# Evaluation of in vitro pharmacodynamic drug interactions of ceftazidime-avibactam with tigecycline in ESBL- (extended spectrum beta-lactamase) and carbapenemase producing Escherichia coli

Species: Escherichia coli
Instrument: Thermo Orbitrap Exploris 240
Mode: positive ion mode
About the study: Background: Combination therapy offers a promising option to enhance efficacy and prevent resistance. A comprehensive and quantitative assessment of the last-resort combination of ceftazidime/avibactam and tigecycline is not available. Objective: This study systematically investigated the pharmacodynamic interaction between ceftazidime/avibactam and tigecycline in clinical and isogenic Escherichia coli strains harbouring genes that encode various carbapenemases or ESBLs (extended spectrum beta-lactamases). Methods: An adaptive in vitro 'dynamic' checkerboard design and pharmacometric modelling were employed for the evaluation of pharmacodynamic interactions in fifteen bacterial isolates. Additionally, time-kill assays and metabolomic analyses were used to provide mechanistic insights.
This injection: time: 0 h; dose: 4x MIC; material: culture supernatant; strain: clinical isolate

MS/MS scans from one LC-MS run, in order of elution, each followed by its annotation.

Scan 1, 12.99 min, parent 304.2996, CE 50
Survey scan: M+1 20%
91.0541 = 10000 <C7H7+>
58.0650 = 3765 <C3H8N+>
304.2991 = 3608 <C21H38N+ (precursor)>
212.2379 = 2512 <C14H30N+>
271.1394 = 434
124.9266 = 420
What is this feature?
[M]+ of C21H38N: Benzododecinium, CCCCCCCCCCCC[N+](C)(C)Cc1ccccc1, or an isomer much like it.
Ranked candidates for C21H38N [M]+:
97% Benzododecinium, CCCCCCCCCCCC[N+](C)(C)Cc1ccccc1
3% not listed

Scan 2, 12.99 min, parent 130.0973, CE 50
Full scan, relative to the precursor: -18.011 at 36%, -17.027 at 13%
71.0490 = 10000 <C4H7O+>
84.0806 = 7812
70.0650 = 7754 <C4H8N+>
60.0555 = 4922
130.0976 = 4575 <C5H12N3O+ (precursor)>
84.0443 = 4521 <C4H6NO+>
43.0541 = 1772 <C3H7+>
41.0384 = 1224 <C3H5+>
88.0757 = 508 <C4H10NO+>
43.0290 = 457
Which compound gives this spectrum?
C5H12N3O+; most likely C5H11N3O as [M+H]+. No structure assigned.
Ranked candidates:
34% 4-guanidinobutanal, N=C(N)NCCCC=O as [M+H]+
11% 1-(diaminomethylidene)pyrrolidin-1-ium-2-ol, NC(N)=[N+]1CCCC1O as [M+H]+
55% not listed

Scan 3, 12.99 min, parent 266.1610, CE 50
110.0713 = 10000 <C5H8N3+>
84.0808 = 3921 <C5H10N+>
249.1344 = 2996 <C12H17N4O2+>
129.1022 = 2330 <C6H13N2O+>
83.0605 = 1511 <C4H7N2+>
221.1400 = 1349
145.0486 = 865
151.9157 = 816
What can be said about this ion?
The ion is C12H20N5O2+.

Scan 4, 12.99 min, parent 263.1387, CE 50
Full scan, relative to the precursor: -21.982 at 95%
70.0651 = 10000 <C4H8N+>
86.0965 = 795 <C5H12N+>
84.0443 = 665 <C4H6NO+>
70.0288 = 542 <C3H4NO+>
56.0494 = 414 <C3H6N+>
64.9133 = 321
Identity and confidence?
The ion is C14H19N2O3+.

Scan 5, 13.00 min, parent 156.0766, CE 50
110.0713 = 10000 <C5H8N3+ histidine immonium>
83.0602 = 2158 <C4H7N2+ (piece *Cc1cnc[nH]1)>
93.0447 = 1046 <C5H5N2+>
95.0605 = 856 <C5H7N2+>
156.0763 = 646 <C6H10N3O2+ (precursor)>
82.0527 = 384
70.0653 = 352
Best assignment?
Level 2: histidine | C6H9N3O2 | [M+H]+ | [nH]1cncc1CC(N)C(=O)O

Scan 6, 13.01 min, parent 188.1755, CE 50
114.0913 = 10000 <C6H12NO+ (piece *CCCCN=C(C)O)>
171.1492 = 9067 <C9H19N2O+>
58.0651 = 8281 <C3H8N+>
72.0810 = 5093 <C4H10N+>
188.1759 = 4749 <C9H22N3O+ (precursor)>
84.0808 = 4207 <C5H10N+>
112.1123 = 3901 <C7H14N+>
72.0442 = 2445 <C3H6NO+>
46.9535 = 1161
72.0858 = 1132
Identity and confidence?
[M+H]+, C9H21N3O, CC(O)=NCCCCNCCCN, N8-Acetylspermidine [level 2]

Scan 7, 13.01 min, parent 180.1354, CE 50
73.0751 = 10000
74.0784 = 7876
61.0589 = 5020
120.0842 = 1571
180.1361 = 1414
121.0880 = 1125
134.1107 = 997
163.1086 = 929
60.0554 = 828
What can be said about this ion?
Unknown.

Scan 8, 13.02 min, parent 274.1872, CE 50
70.0651 = 10000 <C4H8N+>
175.1188 = 1924 <C6H15N4O2+>
60.0558 = 1659
274.1876 = 1520 <C11H24N5O3+ (precursor)>
257.1598 = 812 <C11H21N4O3+>
112.0870 = 810 <C5H10N3+>
72.0807 = 730 <C4H10N+>
215.1404 = 517
84.0809 = 441 <C5H10N+>
Which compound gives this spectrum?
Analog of 2-(2-amino-5-carbamimidamidopentanamido)-3-methylpentanoic acid (CCC(C)C(NC(=O)C(N)CCCN=C(N)N)C(=O)O); mass difference -14.0157, -CH2. That gives C11H23N5O3 ([M+H]+). Likely change: one CH2 fewer (demethylated form or lower homolog). Treat the relationship as a lead only.

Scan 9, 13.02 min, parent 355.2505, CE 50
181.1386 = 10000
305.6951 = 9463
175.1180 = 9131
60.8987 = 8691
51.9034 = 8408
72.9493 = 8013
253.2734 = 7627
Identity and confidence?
No annotation.

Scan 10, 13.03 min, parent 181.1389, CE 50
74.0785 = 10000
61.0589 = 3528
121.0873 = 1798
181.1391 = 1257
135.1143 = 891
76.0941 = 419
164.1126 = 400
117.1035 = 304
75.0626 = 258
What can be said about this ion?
No confident match or formula.

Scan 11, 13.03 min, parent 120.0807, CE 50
120.0807 = 10000 <C8H10N+ (precursor)>
103.0541 = 5244 <C8H7+>
74.0599 = 2817
56.0494 = 2764 <C3H6N+>
93.0699 = 900 <C7H9+>
102.0546 = 608
91.0540 = 464 <C7H7+>
77.0386 = 383 <C6H5+>
84.0440 = 220
57.0335 = 202
What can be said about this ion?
The ion is C8H10N+. Possibly formed in the source.

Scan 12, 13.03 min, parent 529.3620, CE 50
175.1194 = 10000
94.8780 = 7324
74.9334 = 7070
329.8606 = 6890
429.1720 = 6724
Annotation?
No annotation.

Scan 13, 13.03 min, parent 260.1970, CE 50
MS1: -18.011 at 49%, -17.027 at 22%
84.0807 = 10000 <C5H10N+>
86.0963 = 2070 <C5H12N+>
147.1130 = 1357 <C6H15N2O2+>
70.0651 = 1136 <C4H8N+>
130.0862 = 1136 <C6H12NO2+>
129.1024 = 1017 <C6H13N2O+>
69.0695 = 524 <C5H9+>
181.0943 = 492
Best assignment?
C12H26N3O3+; most likely C12H25N3O3 as [M+H]+. No structure assigned.

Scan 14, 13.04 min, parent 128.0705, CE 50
82.0653 = 10000 <C5H8N+>
128.0705 = 2808 <C6H10NO2+ (precursor)>
55.0541 = 1661 <C4H7+>
100.0761 = 1414 <C5H10NO+>
Best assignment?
The ion is C6H10NO2+.
Ranked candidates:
31% O=C(O)C1=NCCCC1 as [M+H]+
7% Isoguvacine, O=C(O)C1=CCNCC1 as [M+H]+
4% O=C(O)C1CCC(O)CN1 as [M+H-H2O]+
4% 4-Methylene-proline, C=C1CNC(C(=O)O)C1 as [M+H]+
54% not listed

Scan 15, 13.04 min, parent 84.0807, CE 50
84.0807 = 10000 <C5H10N+ (precursor)>
56.0494 = 3145 <C3H6N+>
53.0551 = 412
What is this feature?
The ion is C5H10N+. Possibly formed in the source.

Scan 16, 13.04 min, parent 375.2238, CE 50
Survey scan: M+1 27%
84.0807 = 10000 <C5H10N+>
129.1022 = 2490 <C6H13N2O+>
72.0810 = 386
276.1508 = 356
183.1145 = 323
58.9283 = 275
What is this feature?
C16H31N4O6+; most likely C16H30N4O6 as [M+H]+. No structure assigned.
Ranked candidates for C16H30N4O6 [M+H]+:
49% Lys-Glu-Val, CC(C)C(NC(=O)C(CCC(=O)O)NC(=O)C(N)CCCCN)C(=O)O
4% Glu-Lys-Val, CC(C)C(NC(=O)C(CCCCN)NC(=O)C(N)CCC(=O)O)C(=O)O
47% not listed

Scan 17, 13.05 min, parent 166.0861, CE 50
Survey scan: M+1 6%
120.0807 = 10000 <C8H10N+>
103.0543 = 1643 <C8H7+>
93.0698 = 270 <C7H9+>
107.0491 = 267 <C7H7O+>
79.0541 = 218 <C6H7+>
Which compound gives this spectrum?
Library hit: Phenylalanine; C9H11NO2; [M+H]+; NC(Cc1ccccc1)C(=O)O.

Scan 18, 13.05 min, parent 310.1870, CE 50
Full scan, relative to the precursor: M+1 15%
84.0807 = 10000 <C5H10N+>
110.0712 = 6353 <C5H8N3+>
58.0650 = 2620 <C3H8N+>
156.0767 = 2551 <C6H10N3O2+>
110.0963 = 2396 <C7H12N+>
127.1230 = 998 <C7H15N2+>
70.0650 = 649 <C4H8N+>
95.0604 = 613 <C5H7N2+>
138.0905 = 603 <C8H12NO+>
138.1025 = 549 <C7H12N3+>
Which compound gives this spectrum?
C14H24N5O3+ fits the precursor and fragments; [M+H]+ of C14H23N5O3. Structure not assigned.

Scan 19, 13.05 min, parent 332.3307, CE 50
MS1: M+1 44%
91.0541 = 10000 <C7H7+>
332.3317 = 3647 <C23H42N+ (precursor)>
58.0650 = 3396 <C3H8N+>
129.1021 = 2179
240.2689 = 2107 <C16H34N+>
84.0809 = 1454 <C5H10N+>
Identity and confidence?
The ion is C23H42N+.

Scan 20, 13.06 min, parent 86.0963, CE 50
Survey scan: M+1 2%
86.0964 = 10000 <C5H12N+ (precursor)>
44.0494 = 6812 <C2H6N+>
69.0698 = 2081 <C5H9+>
41.0385 = 2069 <C3H5+>
43.0542 = 1873 <C3H7+>
57.0572 = 469
69.0334 = 461
42.0338 = 295 <C2H4N+>
58.0649 = 252
What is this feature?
The ion is C5H12N+.

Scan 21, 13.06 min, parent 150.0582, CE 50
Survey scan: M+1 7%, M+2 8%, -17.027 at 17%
56.0494 = 10000 <C3H6N+>
61.0106 = 7334 <C2H5S+>
104.0527 = 3403 <C4H10NS+>
133.0318 = 2639 <C5H9O2S+>
102.0549 = 1309 <C4H8NO2+>
87.0264 = 991 <C4H7S+>
74.0601 = 613 <C3H8NO+>
84.0446 = 477 <C4H6NO+>
74.0236 = 422 <C2H4NO2+>
65.0075 = 341
Which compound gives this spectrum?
[M+H]+ of Methionine (C5H11NO2S); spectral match. CSCCC(N)C(=O)O

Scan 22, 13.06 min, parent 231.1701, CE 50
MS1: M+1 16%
72.0807 = 10000 <C4H10N+>
86.0963 = 7471 <C5H12N+>
55.0541 = 1494 <C4H7+>
69.0699 = 632
132.1022 = 242 <C6H14NO2+>
Identity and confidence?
Neutral formula C11H22N2O3 ([M+H]+); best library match ValylIsoleucine, SMILES CCC(C)C(NC(=O)C(N)C(C)C)C(=O)O. No standard was run, so an isomer is possible.

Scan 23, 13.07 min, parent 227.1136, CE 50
110.0712 = 10000 <C5H8N3+>
156.0765 = 5171 <C6H10N3O2+>
82.0654 = 969 <C5H8N+>
70.0652 = 934 <C4H8N+>
181.1334 = 818
84.0807 = 677 <C5H10N+>
95.0603 = 641 <C5H7N2+>
136.0867 = 566 <C7H10N3+>
83.0605 = 519 <C4H7N2+>
60.0882 = 379
Which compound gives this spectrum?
C9H15N4O3+; most likely C9H14N4O3 as [M+H]+. No structure assigned.
Ranked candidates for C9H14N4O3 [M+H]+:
45% Alanylhistidine, CC(N)C(=O)NC(Cc1cnc[nH]1)C(=O)O
4% Carnosine, NCCC(=O)NC(Cc1cnc[nH]1)C(=O)O
51% not listed

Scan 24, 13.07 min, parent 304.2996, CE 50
91.0542 = 10000 <C7H7+>
58.0651 = 3352 <C3H8N+>
304.2996 = 2532 <C21H38N+ (precursor)>
212.2372 = 2173 <C14H30N+>
70.0650 = 673 <C4H8N+>
265.8211 = 530
Best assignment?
The ion is C21H38N+.

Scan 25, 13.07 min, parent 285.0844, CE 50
72.0807 = 10000 <C4H10N+>
55.0542 = 1763 <C4H7+>
116.0343 = 1210 <C4H6NO3+>
88.0393 = 688 <C3H6NO2+>
110.0715 = 595
70.0289 = 556 <C3H4NO+>
70.0652 = 531 <C4H8N+>
187.1081 = 341
156.0782 = 271
178.0657 = 261
Identity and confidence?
C8H18N2O7P+; most likely C8H17N2O7P as [M+H]+. No structure assigned.
Ranked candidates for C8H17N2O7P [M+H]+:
22% CC(C)C(N)C(=O)NC(COP(=O)(O)O)C(=O)O (in silico)
78% not listed

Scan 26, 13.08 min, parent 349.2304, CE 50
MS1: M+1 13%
175.1188 = 10000 <C6H15N4O2+>
70.0651 = 7402 <C4H8N+>
60.0556 = 3264
116.0705 = 2061 <C5H10NO2+>
130.0970 = 1016 <C5H12N3O+>
What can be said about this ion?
The ion is C12H29N8O4+.

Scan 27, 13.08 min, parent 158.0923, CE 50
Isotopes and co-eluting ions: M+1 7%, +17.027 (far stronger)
70.0650 = 10000 <C4H8N+>
158.0924 = 7705 <C6H12N3O2+ (precursor)>
112.0869 = 6113 <C5H10N3+>
116.0705 = 1412 <C5H10NO2+>
141.0659 = 512 <C6H9N2O2+>
71.0491 = 390
95.0605 = 337
113.0711 = 327
112.1122 = 325
85.0761 = 265
What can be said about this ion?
The ion is C6H12N3O2+. Possibly formed in the source.

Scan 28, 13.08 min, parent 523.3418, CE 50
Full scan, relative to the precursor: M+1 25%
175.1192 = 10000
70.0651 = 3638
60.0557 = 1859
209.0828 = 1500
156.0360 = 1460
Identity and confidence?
Not annotated.

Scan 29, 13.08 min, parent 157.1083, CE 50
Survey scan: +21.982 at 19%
70.0650 = 10000 <C4H8N+>
112.0867 = 1114 <C5H10N3+>
98.0601 = 657 <C5H8NO+>
115.0868 = 515 <C5H11N2O+>
157.1092 = 448 <C6H13N4O+ (precursor)>
111.0751 = 352
Best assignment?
The ion is C6H13N4O+.
Ranked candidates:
30% Arginine, NC(N)=NCCCC(N)C(=O)O as [M+H-H2O]+
8% 1-carbamimidoylpyrrolidine-2-carboxamide, N=C(N)N1CCCC1C(N)=O as [M+H]+
6% 2-(2-oxopiperidin-3-yl)guanidine, NC(N)=NC1CCCNC1=O as [M+H]+
5% 3-amino-2-oxopiperidine-1-carboximidamide, N=C(N)N1CCCC(N)C1=O as [M+H]+
51% not listed

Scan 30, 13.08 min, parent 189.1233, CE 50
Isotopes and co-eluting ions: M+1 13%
86.0963 = 10000 <C5H12N+>
72.0808 = 8843 <C4H10N+>
172.1526 = 5288
44.0495 = 5093 <C2H6N+>
115.0948 = 4897
84.0807 = 3887 <C5H10N+>
58.0651 = 3115 <C3H8N+>
114.0914 = 2678 <C6H12NO+>
73.0843 = 2054
113.1154 = 1874
Best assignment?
The ion is C8H17N2O3+. Possibly formed in the source.
